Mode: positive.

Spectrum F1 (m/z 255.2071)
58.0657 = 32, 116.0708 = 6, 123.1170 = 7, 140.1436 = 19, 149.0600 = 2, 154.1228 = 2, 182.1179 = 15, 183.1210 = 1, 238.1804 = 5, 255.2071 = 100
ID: Ion formula C14H27N2O2+; adduct and structure open. (p = 0.99). RT 26 s.
Peaks:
  58.0657 C3H8N+ (C11H19NO2 lost)
  116.0708 C5H10NO2+ (C9H17N lost)
  123.1170 C9H15+ (C5H12N2O2 lost)
  140.1436 C9H18N+ (C5H9NO2 lost)
  154.1228 C9H16NO+ (C5H11NO lost)
  182.1179 C10H16NO2+ (C4H11N lost)
  238.1804 C14H24NO2+ (NH3 lost)
  255.2071 C14H27N2O2+ (precursor)

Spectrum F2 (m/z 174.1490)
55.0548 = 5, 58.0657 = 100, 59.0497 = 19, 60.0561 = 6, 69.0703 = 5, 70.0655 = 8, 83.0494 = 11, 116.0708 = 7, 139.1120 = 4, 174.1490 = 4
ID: Likely formula C9H19NO2 ([M+H]+, ion C9H20NO2+). (p = 0.84). RT 23 s.
Peaks:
  55.0548 C4H7+ (C5H13NO2 lost)
  58.0657 C3H8N+ (C6H12O2 lost)
  59.0497 C3H7O+ (C6H13NO lost)
  69.0703 C5H9+ (C4H11NO2 lost)
  70.0655 C4H8N+ (C5H12O2 lost)
  83.0494 C5H7O+ (C4H13NO lost)
  116.0708 C5H10NO2+ (C4H10 lost)
  174.1490 C9H20NO2+ (precursor)

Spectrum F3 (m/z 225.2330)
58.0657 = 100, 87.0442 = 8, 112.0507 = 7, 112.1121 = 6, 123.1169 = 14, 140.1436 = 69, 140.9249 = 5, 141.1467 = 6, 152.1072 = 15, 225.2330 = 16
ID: Likely formula C14H28N2 ([M+H]+, ion C14H29N2+). (p = 0.98). RT 22 s.
Peaks:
  58.0657 C3H8N+ (C11H21N lost)
  112.1121 C7H14N+ (C7H15N lost)
  123.1169 C9H15+ (C5H14N2 lost)
  140.1436 C9H18N+ (C5H11N lost)
  225.2330 C14H29N2+ (precursor)

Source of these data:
Organism: Mus musculus
Mass spectrometer: Q Exactive
Method: C18 positive mode DDA Q Exactive
Material: serum
Study: Maternal Infant Mouse Antibiotics
Tags: antibiotics, milk
Accession: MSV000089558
